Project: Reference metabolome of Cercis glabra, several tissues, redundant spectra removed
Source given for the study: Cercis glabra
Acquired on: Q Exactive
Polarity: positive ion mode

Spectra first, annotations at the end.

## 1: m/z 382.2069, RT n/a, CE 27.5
strong (>30%): 67.055 [C5H7+] 79.055 [C6H7+] 107.086 [C8H11+] 111.044 [C6H7O2+] 153.091 [C9H13O2+] 171.101 [C9H15O3+]
medium (5-30%): 71.050 [C4H7O+] 81.070 [C6H9+] 83.050 [C5H7O+] 85.029 [C4H5O2+] 93.070 [C7H9+] 109.101 [C8H13+] 121.101 [C9H13+] 125.096 [C8H13O+] 135.080 [C9H11O+] 149.096 [C10H13O+] 167.106 [C10H15O2+] 185.117 [C10H17O3+ (loss of C6H15NO6)] 203.128 [C10H19O4+ (loss of C6H13NO5)]
weak (<5%): 69.034 [C4H5O+] 73.029 [C3H5O2+] 91.055 95.086 97.029 105.070 123.080 [C8H11O+] 125.060 131.086
## 2: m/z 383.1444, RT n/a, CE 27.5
strong (>30%): 158.060 [C10H8NO+] 160.075 [C10H10NO+] 162.055 [C9H8NO2+] 175.086 [C10H11N2O+] 186.055 [C11H8NO2+ (loss of C6H15NO6)] 204.065 [C11H10NO3+ (loss of C6H13NO5)] 221.092 [C11H13N2O3+ (loss of C6H10O5)]
medium (5-30%): 61.029 [C2H5O2+] 69.034 [C4H5O+] 81.034 [C5H5O+] 81.070 [C6H9+] 85.029 [C4H5O2+] 97.029 [C5H5O2+] 115.054 [C9H7+] 130.065 [C9H8N+] 134.060 [C8H8NO+] 146.060 [C9H8NO+] 148.076 [C9H10NO+] 383.140
weak (<5%): 57.034 [C3H5O+] 71.050 99.081 109.028 127.039 132.081 167.106 172.075 228.065
## 3: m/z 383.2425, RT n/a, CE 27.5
strong (>30%): 55.055 [C4H7+] 67.055 [C5H7+] 69.071 [C5H9+] 79.055 [C6H7+] 81.070 [C6H9+] 83.086 [C6H11+] 93.070 [C7H9+] 95.049 [C6H7O+] 95.086 [C7H11+] 97.101 [C7H13+] 105.070 [C8H9+] 107.086 [C8H11+] 119.086 [C9H11+] 123.081 [C8H11O+] 125.096 [C8H13O+] 291.195 [C18H27O3+ (loss of C3H8O3)] 383.242 [C21H35O6+ precursor]
medium (5-30%): 55.019 [C3H3O+] 57.034 [C3H5O+] 81.034 [C5H5O+] 83.050 [C5H7O+] 85.029 [C4H5O2+] 91.054 [C7H7+] 111.044 [C6H7O2+] 121.101 [C9H13+] 135.117 [C10H15+] 163.112 [C11H15O+] 189.112 [C9H17O4+ (loss of C12H18O2)]
## 4: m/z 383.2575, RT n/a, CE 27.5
strong (>30%): 67.055 [C5H7+] 79.055 [C6H7+] 81.070 [C6H9+] 91.054 [C7H7+] 93.070 [C7H9+] 95.086 [C7H11+] 105.070 [C8H9+] 107.086 [C8H11+] 109.101 [C8H13+] 119.086 [C9H11+] 121.101 [C9H13+] 143.086 [C11H11+] 145.101 [C11H13+] 221.153
medium (5-30%): 69.071 [C5H9+] 95.049 [C6H7O+] 123.080 [C8H11O+] 129.070 [C10H9+] 131.085 [C10H11+] 133.101 [C10H13+] 142.078 [C11H10+•] 147.081 [C10H11O+] 147.117 [C11H15+] 149.096 [C10H13O+] 151.075 157.101 [C12H13+] 165.091 383.256 [C25H35O3+ precursor]
## 5: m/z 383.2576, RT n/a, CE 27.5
strong (>30%): 67.055 [C5H7+] 79.055 [C6H7+] 81.070 [C6H9+] 91.055 [C7H7+] 93.070 [C7H9+] 95.049 [C6H7O+] 95.086 [C7H11+] 105.070 [C8H9+] 107.086 [C8H11+] 119.086 [C9H11+] 121.101 [C9H13+] 133.101 [C10H13+] 145.101 [C11H13+] 221.153 383.257 [C25H35O3+ precursor]
medium (5-30%): 55.055 [C4H7+] 109.065 [C7H9O+] 109.101 [C8H13+] 123.080 [C8H11O+] 131.085 [C10H11+] 135.080 [C9H11O+] 142.078 [C11H10+•] 143.086 [C11H11+] 147.080 [C10H11O+] 149.096 [C10H13O+] 151.075 157.101 [C12H13+] 165.091
## 6: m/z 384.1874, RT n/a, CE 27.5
strong (>30%): 136.062 [C5H6N5+] 222.135 [C10H16N5O+ (loss of C6H10O5)] 384.187 [C16H26N5O6+ precursor]
medium (5-30%): 69.034 [C4H5O+] 69.071 [C5H9+] 85.029 [C4H5O2+] 97.029 [C5H5O2+] 148.062 [C6H6N5+] 204.124 [C10H14N5+ (loss of C6H12O6)]
weak (<5%): 55.055 57.034 61.029 [C2H5O2+] 71.050 73.029 81.034 81.070 [C6H9+] 83.050 87.045 109.029 151.112 155.056 169.122 187.132
## 7: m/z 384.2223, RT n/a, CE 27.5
strong (>30%): 71.050 [C4H7O+] 81.070 [C6H9+] 123.117 [C9H15+] 169.122 [C10H17O2+] 187.132 [C10H19O3+ (loss of C6H15NO6)]
medium (5-30%): 67.055 [C5H7+] 69.034 [C4H5O+] 69.071 [C5H9+] 79.055 [C6H7+] 85.029 [C4H5O2+] 97.029 [C5H5O2+] 97.065 [C6H9O+] 99.081 [C6H11O+] 107.086 [C8H11+] 109.101 [C8H13+] 111.117 [C8H15+] 121.101 [C9H13+] 139.111 [C9H15O+] 151.112 [C10H15O+] 157.122 [C9H17O2+] 205.143 [C10H21O4+ (loss of C6H13NO5)]
weak (<5%): 55.055 59.050 83.050 [C5H7O+] 93.070 95.086 111.081 127.039 [C6H7O3+]
## 8: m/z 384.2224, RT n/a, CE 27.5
strong (>30%): 81.070 [C6H9+] 123.117 [C9H15+] 187.133 [C10H19O3+ (loss of C6H15NO6)]
medium (5-30%): 69.034 [C4H5O+] 69.070 [C5H9+] 71.050 [C4H7O+] 79.055 [C6H7+] 85.029 [C4H5O2+] 97.029 [C5H5O2+] 97.065 [C6H9O+] 99.081 [C6H11O+] 107.086 [C8H11+] 109.101 [C8H13+] 111.081 [C7H11O+] 111.117 [C8H15+] 133.101 [C10H13+] 139.112 [C9H15O+] 151.112 [C10H15O+] 157.122 [C9H17O2+] 169.122 [C10H17O2+] 205.143 [C10H21O4+ (loss of C6H13NO5)]
weak (<5%): 61.029 67.055 [C5H7+] 83.050 [C5H7O+] 93.070 [C7H9+] 109.065 121.101 [C9H13+] 349.186
## 9: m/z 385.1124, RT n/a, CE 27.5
strong (>30%): 81.070 [C6H9+] 105.070 [C8H9+] 133.065 [C9H9O+] 161.059 [C10H9O2+] 169.122 [C10H17O2+] 187.132 193.086 [C11H13O3+ (loss of C6H8O7)]
medium (5-30%): 67.055 [C5H7+] 69.034 [C4H5O+] 69.071 [C5H9+] 71.050 [C4H7O+] 79.055 [C6H7+] 85.029 [C4H5O2+] 95.050 [C6H7O+] 97.065 [C6H9O+] 103.055 [C8H7+] 107.086 [C8H11+] 109.101 [C8H13+] 115.054 [C9H7+] 123.044 [C7H7O2+] 123.117 [C9H15+] 139.111 [C9H15O+] 145.064 [C10H9O+] 151.112 [C10H15O+] 167.070 [C9H11O3+] 207.065 [C11H11O4+ (loss of C6H10O6)] 251.091 [C13H15O5+ (loss of C4H6O5)] 261.076 [C14H13O5+ (loss of C3H8O5)]
## 10: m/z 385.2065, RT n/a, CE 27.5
strong (>30%): 71.050 [C4H7O+] 81.070 [C6H9+] 123.117 [C9H15+] 169.122 [C10H17O2+] 187.133 [C10H19O3+ (loss of C6H14O7)]
medium (5-30%): 55.055 [C4H7+] 67.055 [C5H7+] 69.034 [C4H5O+] 69.071 [C5H9+] 79.055 [C6H7+] 83.050 [C5H7O+] 85.029 [C4H5O2+] 95.049 [C6H7O+] 95.086 [C7H11+] 97.065 [C6H9O+] 99.081 [C6H11O+] 105.070 [C8H9+] 107.086 [C8H11+] 109.065 [C7H9O+] 109.101 [C8H13+] 111.117 [C8H15+] 121.101 [C9H13+] 133.065 [C9H9O+] 139.111 [C9H15O+] 151.112 [C10H15O+] 157.122 [C9H17O2+] 161.059 [C10H9O2+] 223.153 [C10H23O5+ (loss of C6H10O5)]
## 11: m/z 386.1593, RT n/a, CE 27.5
strong (>30%): 70.066 [C4H8N+] 177.054 [C10H9O3+] 386.159 [C21H24NO6+ precursor]
medium (5-30%): 123.044 [C7H7O2+] 147.044 [C9H7O2+] 149.059 [C9H9O2+] 329.101 [C18H17O6+ (loss of C3H7N)]
weak (<5%): 119.049 121.065 135.044 165.054 234.112
## 12: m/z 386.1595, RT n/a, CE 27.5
strong (>30%): 70.066 [C4H8N+] 177.054 [C10H9O3+] 386.159 [C21H24NO6+ precursor]
medium (5-30%): 123.044 [C7H7O2+] 147.044 [C9H7O2+] 149.060 [C9H9O2+] 329.101 [C18H17O6+ (loss of C3H7N)]
weak (<5%): 119.049 121.065 135.044 165.054 [C9H9O3+]
## 13: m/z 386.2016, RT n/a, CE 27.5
strong (>30%): 57.034 [C3H5O+] 69.034 [C4H5O+] 85.029 [C4H5O2+] 87.044 [C4H7O2+] 97.029 [C5H5O2+] 115.039 [C5H7O3+] 133.049 [C5H9O4+]
medium (5-30%): 59.050 [C3H7O+] 60.045 61.029 [C2H5O2+] 71.050 [C4H7O+] 73.029 [C3H5O2+] 81.034 [C5H5O+] 81.070 [C6H9+] 89.060 [C4H9O2+] 99.044 [C5H7O2+] 109.029 [C6H5O2+] 127.039 [C6H7O3+] 145.049 [C6H9O4+] 147.044 [C9H7O2+] 163.039 [C9H7O3+] 163.059 [C6H11O5+] 187.133 [C10H19O3+ (loss of C5H13NO7)] 188.136
weak (<5%): 75.045 [C3H7O2+] 82.074 91.039 [C3H7O3+] 109.101 [C8H13+]
## 14: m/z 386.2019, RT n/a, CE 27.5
strong (>30%): 71.050 [C4H7O+] 85.029 [C4H5O2+]
medium (5-30%): 57.034 [C3H5O+] 83.050 [C5H7O+] 97.028 [C5H5O2+] 129.055 [C6H9O3+] 135.044 [C8H7O2+] 147.065 [C6H11O4+] 163.039 [C9H7O3+]
weak (<5%): 55.055 [C4H7+] 69.034 73.029 75.045 [C3H7O2+] 81.070 87.045 111.044 [C6H7O2+] 117.034 [C8H5O+] 127.039 [C6H7O3+] 145.028 [C9H5O2+] 145.050 164.091 [C6H14NO4+] 242.060 260.071
## 15: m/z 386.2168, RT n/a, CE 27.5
strong (>30%): 105.070 [C8H9+] 107.086 [C8H11+] 119.086 [C9H11+] 131.085 [C10H11+] 135.080 [C9H11O+] 147.080 [C10H11O+] 147.117 [C11H15+] 156.093 [C12H12+•] 171.117 [C13H15+] 189.127 [C13H17O+ (loss of C6H15NO6)] 207.138 [C13H19O2+ (loss of C6H13NO5)]
medium (5-30%): 55.055 [C4H7+] 85.029 [C4H5O2+] 91.054 [C7H7+] 93.070 [C7H9+] 95.049 [C6H7O+] 109.065 [C7H9O+] 121.101 [C9H13+] 133.101 [C10H13+] 139.039 [C7H7O3+] 143.085 [C11H11+] 145.101 [C11H13+] 149.096 [C10H13O+] 159.117 [C12H15+] 161.132 [C12H17+] 189.090 [C12H13O2+ (loss of C7H19NO5)] 223.168 224.172
## 16: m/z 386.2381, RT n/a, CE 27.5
strong (>30%): 89.060 [C4H9O2+] 207.159 [C10H23O4+ (loss of C6H13NO5)]
medium (5-30%): 55.055 [C4H7+] 57.071 [C4H9+] 69.034 [C4H5O+] 85.029 [C4H5O2+] 97.029 [C5H5O2+] 101.096 [C6H13O+] 133.086 [C6H13O3+] 145.122 [C8H17O2+] 151.096 [C6H15O4+]
weak (<5%): 61.029 [C2H5O2+] 81.034 83.086 [C6H11+] 107.071 127.039
## 17: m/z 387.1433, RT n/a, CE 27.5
strong (>30%): 139.039 [C7H7O3+] 153.018 [C7H5O4+] 201.091 [C13H13O2+ (loss of C8H10O5)]
medium (5-30%): 97.065 [C6H9O+] 117.070 [C9H9+] 123.044 [C7H7O2+] 127.039 [C6H7O3+] 129.070 [C10H9+] 145.064 [C10H9O+] 145.101 [C11H13+] 149.060 [C9H9O2+] 153.070 [C12H9+] 155.085 [C12H11+] 157.064 [C11H9O+] 161.059 [C10H9O2+] 163.039 [C9H7O3+] 165.054 [C9H9O3+] 173.059 [C11H9O2+] 173.096 [C12H13O+] 175.075 [C11H11O2+] 177.054 [C10H9O3+] 183.080 [C13H11O+] 215.106 [C14H15O2+ (loss of C7H8O5)] 217.086 [C13H13O3+ (loss of C8H10O4)] 219.101 [C13H15O3+ (loss of C8H8O4)] 225.090 [C15H13O2+ (loss of C6H10O5)] 243.101 [C15H15O3+ (loss of C6H8O4)] 261.112 [C15H17O4+ (loss of C6H6O3)]
## 18: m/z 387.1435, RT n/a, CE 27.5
strong (>30%): 139.039 [C7H7O3+]
medium (5-30%): 111.044 [C6H7O2+] 163.039 [C9H7O3+]
weak (<5%): 67.055 69.070 81.070 83.050 85.029 97.065 103.054 105.070 123.044 131.049 149.060 161.059 175.075 179.034 189.091 201.091 215.106 219.101 243.102 [C15H15O3+ (loss of C6H8O4)]
## 19: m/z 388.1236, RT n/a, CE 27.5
strong (>30%): 119.049 [C8H7O+] 147.044 [C9H7O2+]
medium (5-30%): 91.055 [C7H7+] 123.044 [C7H7O2+] 149.096 [C10H13O+] 177.091 [C11H13O2+] 191.106 [C12H15O2+ (loss of C4H7NO8)] 236.128 [C13H18NO3+ (loss of C3H4O7)]
weak (<5%): 163.112 173.096 176.083 209.117
## 20: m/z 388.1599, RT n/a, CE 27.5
strong (>30%): 69.034 [C4H5O+] 85.029 [C4H5O2+] 87.008 [C3H3O3+] 105.018 [C3H5O4+] 127.039 [C6H7O3+]
medium (5-30%): 53.039 [C4H5+] 55.019 [C3H3O+] 57.034 [C3H5O+] 61.029 [C2H5O2+] 71.050 [C4H7O+] 73.029 [C3H5O2+] 81.034 [C5H5O+] 97.029 [C5H5O2+] 99.044 [C5H7O2+] 105.070 [C8H9+] 109.029 [C6H5O2+] 145.049 [C6H9O4+] 147.044 159.029 [C6H7O5+] 231.050 [C9H11O7+ (loss of C8H15NO2)] 249.060
weak (<5%): 68.998 108.045 [C6H6NO+] 117.018 [C4H5O4+] 119.049 [C8H7O+] 129.018 [C5H5O4+] 147.029 [C5H7O5+] 388.160 [C17H26NO9+ precursor]
## 21: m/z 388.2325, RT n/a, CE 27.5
strong (>30%): 105.070 [C8H9+]
medium (5-30%): 122.096 147.044 [C9H7O2+]
weak (<5%): 119.049
## 22: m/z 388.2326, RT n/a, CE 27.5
strong (>30%): 208.169 [C13H22NO+ (loss of C6H12O6)] 226.180 [C13H24NO2+ (loss of C6H10O5)]
medium (5-30%): 110.097 [C7H12N+] 138.091 [C8H12NO+] 139.039 [C7H7O3+] 147.044 [C9H7O2+] 180.174 [C12H22N+]
weak (<5%): 55.055 67.055 69.071 [C5H9+] 79.055 81.070 [C6H9+] 83.086 [C6H11+] 91.054 95.086 97.065 105.070 107.086 119.049 [C8H7O+] 121.101 137.133 140.042 198.185 202.094

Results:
1 (382.2069): Likely formula C16H28O9 ([M+NH4]+, ion C16H32NO9+).
2 (383.1444): Likely formula C17H22N2O8 ([M+H]+, ion C17H23N2O8+).
3 (383.2425): Ion formula C21H35O6+; adduct and structure open.
4 (383.2575): Level 3: related to the [M+H-H2O]+ ion of 5-[2-(furan-3-yl)ethyl]-8-hydroxy-5,6,8a-trimethyl-3,4,4a,6,7,8-hexahydronaphthalene-1-carboxylic acid, CC1CC(O)C2(C)C(C(=O)O)=CCCC2C1(C)CCc1ccoc1, with +C5H8 (+68.0626 Da). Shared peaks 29, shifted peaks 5. Ion formula C25H35O3+. The link is tentative.
5 (383.2576): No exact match. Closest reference: 5-[2-(furan-3-yl)ethyl]-8-hydroxy-5,6,8a-trimethyl-3,4,4a,6,7,8-hexahydronaphthalene-1-carboxylic acid, CC1CC(O)C2(C)C(C(=O)O)=CCCC2C1(C)CCc1ccoc1 ([M+H-H2O]+ 315.1955), shifted by +68.0626 (+C5H8). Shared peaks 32, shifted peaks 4. Ion formula C25H35O3+. Treat the relationship as a lead only.
6 (384.1874): Likely formula C16H25N5O6 ([M+H]+, ion C16H26N5O6+).
Ranked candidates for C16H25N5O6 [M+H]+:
  Dihydrozeatin O-Glucoside, CC(CCNc1ncnc2[nH]cnc12)COC1OC(CO)C(O)C(O)C1O (0.22)
  Dihydrozeatin-9-glucoside, CC(CO)CCNc1ncnc2c1ncn2C1OC(CO)C(O)C(O)C1O (0.20)
  dihydrozeatin-7-N-glucose, CC(CO)CCNc1ncnc2ncn(C3OC(CO)C(O)C(O)C3O)c12 (0.19)
  other (0.39)
7 (384.2223): Likely formula C16H30O9 ([M+NH4]+, ion C16H34NO9+).
8 (384.2224): Likely formula C16H30O9 ([M+NH4]+, ion C16H34NO9+).
9 (385.1124): Ion formula probably C17H21O10+.
10 (385.2065): Likely formula C16H32O10 ([M+H]+, ion C16H33O10+). Likely class: Fatty Acyls.
11 (386.1593): The ion is best explained as C21H24NO6+.
12 (386.1595): Formula C21H23NO6 ([M+H]+), rings plus double bonds: 11. No structure assigned.
13 (386.2016): Likely formula C15H28O10 ([M+NH4]+, ion C15H32NO10+).
14 (386.2019): Likely formula C15H28O10 ([M+NH4]+, ion C15H32NO10+). Likely class: Organooxygen compounds.
Ranked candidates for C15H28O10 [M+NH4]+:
  CC(C)OC1OC(COC2OC(C)C(O)C(O)C2O)C(O)C(O)C1O (0.21)
  CCCOC1OC(COC2OC(C)C(O)C(O)C2O)C(O)C(O)C1O (in silico) (0.05)
  other (0.74)
15 (386.2168): Likely formula C19H28O7 ([M+NH4]+, ion C19H32NO7+).
16 (386.2381): Likely formula C16H32O9 ([M+NH4]+, ion C16H36NO9+). Likely class: Organooxygen compounds.
Ranked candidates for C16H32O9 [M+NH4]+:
  CCCCOCCOCCOCCOC1OC(CO)C(O)C(O)C1O (in silico) (0.22)
  other (0.78)
17 (387.1433): Likely formula C21H22O7 ([M+H]+, ion C21H23O7+).
18 (387.1435): Likely formula C21H22O7 ([M+H]+, ion C21H23O7+).
19 (388.1236): Likely formula C16H18O10 ([M+NH4]+, ion C16H22NO10+).
20 (388.1599): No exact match. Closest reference: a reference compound, Cc1cc(OC2OC(COC(=O)CC(=O)O)C(O)C(O)C2O)c(C(C)C)cc1O ([M+NH4]+ 432.1864), shifted by -44.0262 (-C2H4O). (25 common, 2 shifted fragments) Ion C17H26NO9+, neutral C17H22O9.
21 (388.2325): The ion is best explained as C19H34NO7+.
22 (388.2326): Ion formula C19H34NO7+; adduct and structure open.
